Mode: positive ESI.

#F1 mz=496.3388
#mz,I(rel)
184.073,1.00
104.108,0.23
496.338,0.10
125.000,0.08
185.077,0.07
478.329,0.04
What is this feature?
Fragments are those of a lysophosphatidylcholine. Mass fits LPC 16:0, C24H50NO7P, as [M+H]+. Retention time: 526 s.
Peak assignments: 496.338 = C24H51NO7P+ (precursor); 478.329 = C24H49NO6P+ loss of H2O; 184.073 = C5H15NO4P+; 125.000 = C2H6O4P+; 104.108 = C5H14NO+

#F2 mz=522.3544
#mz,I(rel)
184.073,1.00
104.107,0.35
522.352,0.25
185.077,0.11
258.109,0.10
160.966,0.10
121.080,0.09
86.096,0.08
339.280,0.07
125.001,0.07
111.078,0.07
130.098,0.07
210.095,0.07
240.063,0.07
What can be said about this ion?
[M+H]+ of LPC 18:1, C26H52NO7P (rule-based lipid annotation). Retention time: 535 s.
Peak assignments: 522.352 = C26H53NO7P+ (precursor); 258.109 = C8H21NO6P+; 240.063 = C7H15NO6P+; 184.073 = C5H15NO4P+; 125.001 = C2H6O4P+; 104.107 = C5H14NO+; 86.096 = C5H12N+

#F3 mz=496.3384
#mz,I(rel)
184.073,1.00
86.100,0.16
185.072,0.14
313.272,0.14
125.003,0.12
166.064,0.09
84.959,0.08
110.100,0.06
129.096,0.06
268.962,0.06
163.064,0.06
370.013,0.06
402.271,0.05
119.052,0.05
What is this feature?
Ion formula C24H51NO7P+; adduct and structure open. Likely class: Glycerophospholipids. Retention time: 519 s.
Peak assignments: 313.272 = C19H37O3+; 184.073 = C5H15NO4P+; 166.064 = C5H13NO3P+

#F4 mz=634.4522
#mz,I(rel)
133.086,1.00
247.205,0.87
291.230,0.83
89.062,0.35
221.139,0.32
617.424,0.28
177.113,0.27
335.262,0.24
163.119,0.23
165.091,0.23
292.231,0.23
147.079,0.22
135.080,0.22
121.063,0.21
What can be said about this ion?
Ion formula C33H64NO10+; adduct and structure open. Likely class: Phenol ethers. Retention time: 571 s.
Peak assignments: 617.424 = C33H61O10+ loss of NH3; 335.262 = C24H33N+•; 291.230 = C19H31O2+; 247.205 = C17H27O+; 221.139 = C10H21O5+; 177.113 = C8H17O4+; 165.091 = C10H13O2+; 135.080 = C9H11O+; 133.086 = C6H13O3+

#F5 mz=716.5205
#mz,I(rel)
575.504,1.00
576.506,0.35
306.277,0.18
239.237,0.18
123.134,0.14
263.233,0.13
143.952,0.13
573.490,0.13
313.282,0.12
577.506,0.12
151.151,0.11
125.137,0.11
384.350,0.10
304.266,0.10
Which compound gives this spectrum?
[M+H]+ of PE 34:2, C39H74NO8P (rule-based lipid annotation). Retention time: 727 s.
Peak assignments: 575.504 = C37H67O4+; 573.490 = C37H65O4+; 384.350 = C23H46NO3+; 239.237 = C16H31O+

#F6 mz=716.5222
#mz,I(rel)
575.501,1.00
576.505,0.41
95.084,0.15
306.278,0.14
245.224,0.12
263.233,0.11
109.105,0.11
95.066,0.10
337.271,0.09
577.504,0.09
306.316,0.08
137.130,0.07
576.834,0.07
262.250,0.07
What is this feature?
Lipid: PE 34:2 (C39H74NO8P, [M+H]+). Only the total of carbons and double bonds is known. Retention time: 766 s.
Peak assignments: 575.501 = C37H67O4+; 306.316 = C21H40N+; 306.278 = C20H36NO+

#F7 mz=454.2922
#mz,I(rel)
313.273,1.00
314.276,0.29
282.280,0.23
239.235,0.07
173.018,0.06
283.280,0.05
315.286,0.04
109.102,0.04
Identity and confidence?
LPE 16:0, C21H44NO7P, [M+H]+; lysophosphatidylethanolamine by its class-specific fragments. Retention time: 522 s.
Peak assignments: 313.273 = C19H37O3+; 282.280 = C18H36NO+; 239.235 = C16H31O+; 109.102 = C8H13+

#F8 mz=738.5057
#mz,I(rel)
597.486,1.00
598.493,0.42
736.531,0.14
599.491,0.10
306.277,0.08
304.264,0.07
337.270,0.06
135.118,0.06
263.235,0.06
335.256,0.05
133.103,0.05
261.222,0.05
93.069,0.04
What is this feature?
Fragments are those of a phosphatidylethanolamine. Mass fits PE 36:5, C41H72NO8P, as [M+H]+. Retention time: 758 s.
Peak assignments: 598.493 = C35H69NO4P+; 335.256 = C21H35O3+; 304.264 = C20H34NO+; 261.222 = C18H29O+; 135.118 = C10H15+; 93.069 = C7H9+

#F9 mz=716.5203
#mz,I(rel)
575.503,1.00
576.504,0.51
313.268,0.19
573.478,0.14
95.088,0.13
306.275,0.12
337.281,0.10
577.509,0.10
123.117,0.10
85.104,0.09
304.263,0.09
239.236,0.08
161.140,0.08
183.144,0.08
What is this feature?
Fragments are those of a phosphatidylethanolamine. Mass fits PE 34:2, C39H74NO8P, as [M+H]+. Retention time: 729 s.
Peak assignments: 575.503 = C37H67O4+; 304.263 = C20H34NO+; 239.236 = C16H31O+; 123.117 = C9H15+

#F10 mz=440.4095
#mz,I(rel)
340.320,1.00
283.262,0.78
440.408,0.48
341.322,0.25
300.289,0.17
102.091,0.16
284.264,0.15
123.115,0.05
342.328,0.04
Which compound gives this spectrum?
C27H54NO3+; most likely C27H53NO3 as [M+H]+. No structure assigned. Retention time: 568 s.
Peak assignments: 440.408 = C27H54NO3+ (precursor); 340.320 = C21H42NO2+; 300.289 = C18H38NO2+; 283.262 = C18H35O2+; 102.091 = C5H12NO+
Structure candidates for C27H53NO3 [M+H]+, most likely first: CCCCCCCCCCCCCCCC(=O)OCCN1C(C)(C)CC(O)CC1(C)C (in silico): 20%; none of these: 80%

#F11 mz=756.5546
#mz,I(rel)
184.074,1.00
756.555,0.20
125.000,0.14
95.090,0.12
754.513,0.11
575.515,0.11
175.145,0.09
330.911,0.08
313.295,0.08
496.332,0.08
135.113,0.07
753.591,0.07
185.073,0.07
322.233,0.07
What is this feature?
Fragments are those of a phosphatidylcholine. Mass fits PC 34:3, C42H78NO8P, as [M+H]+. Only the total of carbons and double bonds is known. Retention time: 755 s.
Peak assignments: 756.555 = C42H79NO8P+ (precursor); 125.000 = C2H6O4P+

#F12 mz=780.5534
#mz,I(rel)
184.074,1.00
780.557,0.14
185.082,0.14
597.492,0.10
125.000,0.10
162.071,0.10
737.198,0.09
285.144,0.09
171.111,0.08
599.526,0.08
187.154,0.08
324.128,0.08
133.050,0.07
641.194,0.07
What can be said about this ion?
Level 3: PC 36:5 | C44H78NO8P | [M+H]+. Retention time: 634 s.
Peak assignments: 780.557 = C44H79NO8P+ (precursor); 185.082 = C9H13O4+; 184.074 = C5H15NO4P+; 133.050 = C5H9O4+; 125.000 = C2H6O4P+

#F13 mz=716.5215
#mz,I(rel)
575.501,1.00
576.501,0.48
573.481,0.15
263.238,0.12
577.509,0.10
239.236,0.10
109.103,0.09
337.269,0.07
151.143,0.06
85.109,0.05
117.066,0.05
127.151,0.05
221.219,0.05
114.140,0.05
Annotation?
Lipid: PE 34:2 (C39H74NO8P, [M+H]+). Sum composition; the individual chains are not resolved. Retention time: 729 s.
Peak assignments: 575.501 = C37H67O4+; 263.238 = C18H31O+; 239.236 = C16H31O+

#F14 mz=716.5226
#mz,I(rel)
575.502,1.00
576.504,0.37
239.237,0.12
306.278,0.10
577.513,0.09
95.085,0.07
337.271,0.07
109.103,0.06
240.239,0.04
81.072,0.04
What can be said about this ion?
[M+H]+ of PE 34:2, C39H74NO8P (rule-based lipid annotation). Retention time: 734 s.
Peak assignments: 575.502 = C37H67O4+; 306.278 = C20H36NO+; 239.237 = C16H31O+; 95.085 = C7H11+

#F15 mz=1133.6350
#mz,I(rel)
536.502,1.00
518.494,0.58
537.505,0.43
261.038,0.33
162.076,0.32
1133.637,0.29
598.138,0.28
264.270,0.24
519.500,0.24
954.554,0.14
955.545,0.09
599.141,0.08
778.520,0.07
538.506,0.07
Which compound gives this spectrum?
No confident match or formula. Retention time: 672 s.

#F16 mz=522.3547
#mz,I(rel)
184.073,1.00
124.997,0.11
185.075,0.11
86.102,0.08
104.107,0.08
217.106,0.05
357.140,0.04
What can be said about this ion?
lysophosphatidylcholine; LPC 18:1; C26H52NO7P; [M+H]+. Retention time: 531 s.
Peak assignments: 184.073 = C5H15NO4P+; 104.107 = C5H14NO+

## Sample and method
Sample origin: Solanum tuberosum
Instrument: maXis Impact
Study design: Metabolites of potato tubers were profiled by C18 LC-MS/MS in positive mode. Six potato types with white, red or purple flesh were compared after six processing methods (raw, baked, fried, chipped, microwaved, steamed), with three replicates each.
Preparation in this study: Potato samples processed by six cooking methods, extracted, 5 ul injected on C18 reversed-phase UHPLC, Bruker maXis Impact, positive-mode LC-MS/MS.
Material: potato tuber
Treatment: Baked
Method: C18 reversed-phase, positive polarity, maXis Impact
Strain: Mountain Rose
Flesh color: Red
Study: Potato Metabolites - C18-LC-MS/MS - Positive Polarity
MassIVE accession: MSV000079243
